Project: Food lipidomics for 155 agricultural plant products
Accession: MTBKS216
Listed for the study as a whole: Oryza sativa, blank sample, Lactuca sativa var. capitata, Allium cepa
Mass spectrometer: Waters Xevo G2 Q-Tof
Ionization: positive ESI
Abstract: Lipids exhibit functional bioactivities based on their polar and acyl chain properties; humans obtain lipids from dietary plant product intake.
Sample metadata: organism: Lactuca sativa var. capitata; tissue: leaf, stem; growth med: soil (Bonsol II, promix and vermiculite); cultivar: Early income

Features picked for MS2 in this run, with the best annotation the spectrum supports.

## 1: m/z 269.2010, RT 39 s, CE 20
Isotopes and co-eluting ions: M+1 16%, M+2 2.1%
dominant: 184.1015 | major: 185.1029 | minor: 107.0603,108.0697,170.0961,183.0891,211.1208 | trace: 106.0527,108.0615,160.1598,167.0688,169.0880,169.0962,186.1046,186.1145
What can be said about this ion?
[M+H]+ of C18H24N2: 6PPD, CC(C)CC(C)Nc1ccc(Nc2ccccc2)cc1. Class: Organonitrogen compounds. Estimated probability 0.94.
Possible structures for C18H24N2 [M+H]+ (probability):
- 6PPD, CC(C)CC(C)Nc1ccc(Nc2ccccc2)cc1 (94%)
- not listed (6%)
Fragment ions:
- m/z 107.0603 C6H7N2+
- m/z 170.0961 C12H12N+ (loss of C6H13N)
- m/z 211.1208 C14H15N2+ (*C(C)Nc1ccc(Nc2ccccc2)cc1)

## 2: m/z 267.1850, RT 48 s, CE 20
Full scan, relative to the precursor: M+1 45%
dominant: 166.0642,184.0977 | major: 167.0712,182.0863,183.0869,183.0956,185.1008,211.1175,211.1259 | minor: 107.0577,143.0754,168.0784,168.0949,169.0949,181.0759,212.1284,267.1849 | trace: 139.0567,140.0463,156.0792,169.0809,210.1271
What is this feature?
Ion C18H23N2+, likely [M+H]+ of C18H22N2; structure open. Estimated probability 0.91.
Fragment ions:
- m/z 166.0642 C12H8N+
- m/z 181.0759 C12H9N2+ (loss of C6H14)
- m/z 267.1849 precursor

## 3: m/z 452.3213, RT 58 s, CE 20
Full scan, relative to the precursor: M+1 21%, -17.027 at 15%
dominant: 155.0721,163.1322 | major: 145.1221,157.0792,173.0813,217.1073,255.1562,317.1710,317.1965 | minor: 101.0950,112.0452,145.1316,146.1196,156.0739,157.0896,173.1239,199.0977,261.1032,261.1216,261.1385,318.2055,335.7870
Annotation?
Composition C22H46NO8+; not identified further. Estimated probability 0.99.
Fragment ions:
- m/z 101.0950 C6H13O+
- m/z 145.1221 C8H17O2+
- m/z 163.1322 C8H19O3+
- m/z 173.0813 C8H13O4+
- m/z 199.0977 C10H15O4+
- m/z 217.1073 C10H17O5+

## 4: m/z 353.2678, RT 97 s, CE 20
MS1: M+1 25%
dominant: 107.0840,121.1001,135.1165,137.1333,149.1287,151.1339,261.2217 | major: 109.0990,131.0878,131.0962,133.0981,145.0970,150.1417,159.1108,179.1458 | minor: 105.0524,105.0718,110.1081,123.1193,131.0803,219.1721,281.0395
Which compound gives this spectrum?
Composition C21H37O4+; not identified further. Estimated probability 0.97.
Fragment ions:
- m/z 105.0718 C8H9+
- m/z 107.0840 C8H11+
- m/z 121.1001 C9H13+
- m/z 135.1165 C10H15+
- m/z 137.1333 C10H17+
- m/z 219.1721 C15H23O+
- m/z 261.2217 C18H29O+ (loss of C3H8O3)

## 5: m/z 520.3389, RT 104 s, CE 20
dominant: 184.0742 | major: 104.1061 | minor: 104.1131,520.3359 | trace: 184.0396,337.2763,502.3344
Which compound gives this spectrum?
Fragments are those of a lysophosphatidylcholine. Mass fits LPC 18:2, C26H50NO7P, as [M+H]+.
Fragment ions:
- m/z 104.1061 C5H14NO+
- m/z 520.3359 precursor

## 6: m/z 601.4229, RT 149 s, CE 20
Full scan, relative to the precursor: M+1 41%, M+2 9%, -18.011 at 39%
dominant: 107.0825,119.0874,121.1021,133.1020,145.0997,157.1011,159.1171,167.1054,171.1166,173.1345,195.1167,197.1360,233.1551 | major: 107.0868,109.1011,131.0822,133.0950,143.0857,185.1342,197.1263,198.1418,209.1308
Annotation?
Composition C40H57O4+; not identified further. Class: Prenol lipids. Estimated probability 1.00.
Fragment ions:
- m/z 107.0868 C8H11+
- m/z 109.1011 C8H13+
- m/z 119.0874 C9H11+
- m/z 121.1021 C9H13+
- m/z 133.1020 C10H13+
- m/z 143.0857 C11H11+
- m/z 145.0997 C11H13+
- m/z 157.1011 C12H13+
- m/z 159.1171 C12H15+
- m/z 167.1054 C10H15O2+
- m/z 171.1166 C13H15+
- m/z 173.1345 C13H17+
- m/z 185.1342 C14H17+
- m/z 195.1167 C15H15+
- m/z 209.1308 C16H17+
- m/z 233.1551 C15H21O2+

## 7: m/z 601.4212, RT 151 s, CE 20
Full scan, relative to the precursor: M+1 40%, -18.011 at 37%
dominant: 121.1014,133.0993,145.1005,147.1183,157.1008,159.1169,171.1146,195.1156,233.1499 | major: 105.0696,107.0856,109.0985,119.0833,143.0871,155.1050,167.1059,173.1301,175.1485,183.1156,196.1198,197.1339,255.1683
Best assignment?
Best ion formula, uncertain: C40H57O4+. Estimated probability 0.88.
Fragment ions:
- m/z 105.0696 C8H9+
- m/z 107.0856 C8H11+
- m/z 121.1014 C9H13+
- m/z 133.0993 C10H13+
- m/z 143.0871 C11H11+
- m/z 145.1005 C11H13+
- m/z 147.1183 C11H15+
- m/z 155.1050 C9H15O2+
- m/z 157.1008 C12H13+
- m/z 159.1169 C12H15+
- m/z 167.1059 C10H15O2+
- m/z 175.1485 C13H19+
- m/z 183.1156 C14H15+
- m/z 195.1156 C15H15+
- m/z 197.1339 C15H17+

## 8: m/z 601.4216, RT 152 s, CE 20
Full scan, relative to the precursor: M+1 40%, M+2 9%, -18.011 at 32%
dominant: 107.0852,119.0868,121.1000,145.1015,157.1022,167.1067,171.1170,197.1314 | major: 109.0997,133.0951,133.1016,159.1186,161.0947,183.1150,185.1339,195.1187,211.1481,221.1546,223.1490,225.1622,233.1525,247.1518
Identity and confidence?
Composition C40H57O4+; not identified further. Class: Prenol lipids. Estimated probability 1.00.
Fragment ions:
- m/z 107.0852 C8H11+
- m/z 109.0997 C8H13+
- m/z 119.0868 C9H11+
- m/z 121.1000 C9H13+
- m/z 133.1016 C10H13+
- m/z 145.1015 C11H13+
- m/z 157.1022 C12H13+
- m/z 159.1186 C12H15+
- m/z 161.0947 C11H13O+
- m/z 167.1067 C10H15O2+
- m/z 171.1170 C13H15+
- m/z 183.1150 C14H15+
- m/z 185.1339 C14H17+
- m/z 195.1187 C15H15+
- m/z 197.1314 C15H17+
- m/z 211.1481 C16H19+
- m/z 221.1546 C14H21O2+
- m/z 223.1490 C17H19+
- m/z 225.1622 C17H21+
- m/z 233.1525 C15H21O2+

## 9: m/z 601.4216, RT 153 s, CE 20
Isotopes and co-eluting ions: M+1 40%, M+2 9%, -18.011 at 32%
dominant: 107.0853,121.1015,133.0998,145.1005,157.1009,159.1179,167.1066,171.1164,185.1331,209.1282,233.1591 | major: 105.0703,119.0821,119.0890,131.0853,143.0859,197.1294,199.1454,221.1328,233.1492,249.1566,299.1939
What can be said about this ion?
Composition C40H57O4+; not identified further. Class: Prenol lipids. Estimated probability 1.00.
Fragment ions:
- m/z 105.0703 C8H9+
- m/z 107.0853 C8H11+
- m/z 121.1015 C9H13+
- m/z 131.0853 C10H11+
- m/z 133.0998 C10H13+
- m/z 143.0859 C11H11+
- m/z 145.1005 C11H13+
- m/z 157.1009 C12H13+
- m/z 159.1179 C12H15+
- m/z 167.1066 C10H15O2+
- m/z 171.1164 C13H15+
- m/z 185.1331 C14H17+
- m/z 221.1328 C17H17+

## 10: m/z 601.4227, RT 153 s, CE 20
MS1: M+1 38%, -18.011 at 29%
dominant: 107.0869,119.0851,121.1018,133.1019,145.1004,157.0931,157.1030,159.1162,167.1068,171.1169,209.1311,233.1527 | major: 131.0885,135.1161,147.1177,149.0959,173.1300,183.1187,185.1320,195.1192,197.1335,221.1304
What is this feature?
Composition C40H57O4+; not identified further. Class: Prenol lipids. Estimated probability 1.00.
Fragment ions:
- m/z 107.0869 C8H11+
- m/z 119.0851 C9H11+
- m/z 121.1018 C9H13+
- m/z 133.1019 C10H13+
- m/z 135.1161 C10H15+
- m/z 145.1004 C11H13+
- m/z 147.1177 C11H15+
- m/z 149.0959 C10H13O+
- m/z 157.1030 C12H13+
- m/z 159.1162 C12H15+
- m/z 167.1068 C10H15O2+
- m/z 171.1169 C13H15+
- m/z 183.1187 C14H15+
- m/z 185.1320 C14H17+
- m/z 195.1192 C15H15+
- m/z 197.1335 C15H17+
- m/z 209.1311 C16H17+
- m/z 221.1304 C17H17+
- m/z 233.1527 C15H21O2+

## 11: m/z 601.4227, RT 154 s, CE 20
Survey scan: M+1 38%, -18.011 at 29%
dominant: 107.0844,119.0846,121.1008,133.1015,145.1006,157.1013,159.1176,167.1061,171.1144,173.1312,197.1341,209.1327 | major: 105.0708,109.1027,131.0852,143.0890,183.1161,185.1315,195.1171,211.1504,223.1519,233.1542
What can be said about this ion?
Composition C40H57O4+; not identified further. Class: Prenol lipids. Estimated probability 1.00.
Fragment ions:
- m/z 105.0708 C8H9+
- m/z 107.0844 C8H11+
- m/z 109.1027 C8H13+
- m/z 119.0846 C9H11+
- m/z 121.1008 C9H13+
- m/z 131.0852 C10H11+
- m/z 133.1015 C10H13+
- m/z 145.1006 C11H13+
- m/z 157.1013 C12H13+
- m/z 159.1176 C12H15+
- m/z 167.1061 C10H15O2+
- m/z 173.1312 C13H17+
- m/z 183.1161 C14H15+
- m/z 185.1315 C14H17+
- m/z 195.1171 C15H15+
- m/z 197.1341 C15H17+
- m/z 209.1327 C16H17+
- m/z 211.1504 C16H19+
- m/z 233.1542 C15H21O2+

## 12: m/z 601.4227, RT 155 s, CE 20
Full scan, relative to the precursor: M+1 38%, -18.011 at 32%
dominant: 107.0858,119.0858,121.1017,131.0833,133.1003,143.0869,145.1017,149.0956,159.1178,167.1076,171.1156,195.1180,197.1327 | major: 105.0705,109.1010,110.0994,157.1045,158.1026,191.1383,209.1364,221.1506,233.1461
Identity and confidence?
Composition C40H57O4+; not identified further. Class: Prenol lipids. Estimated probability 0.98.
Possible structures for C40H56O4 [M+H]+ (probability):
- 9'-cis-neoxanthin, CC(C=C=C1C(C)(C)CC(O)CC1(C)O)=CC=CC(C)=CC=CC=C(C)C=CC=C(C)C=CC12OC1(C)CC(O)CC2(C)C (9%)
- Nostoxanthin, CC(C=CC=C(C)C=CC1=C(C)CC(O)C(O)C1(C)C)=CC=CC=C(C)C=CC=C(C)C=CC1=C(C)CC(O)C(O)C1(C)C (7%)
- not listed (84%)
Fragment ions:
- m/z 105.0705 C8H9+
- m/z 107.0858 C8H11+
- m/z 109.1010 C8H13+
- m/z 119.0858 C9H11+
- m/z 121.1017 C9H13+
- m/z 133.1003 C10H13+
- m/z 143.0869 C11H11+
- m/z 145.1017 C11H13+
- m/z 149.0956 C10H13O+
- m/z 159.1178 C12H15+
- m/z 167.1076 C10H15O2+
- m/z 171.1156 C13H15+
- m/z 195.1180 C15H15+
- m/z 197.1327 C15H17+
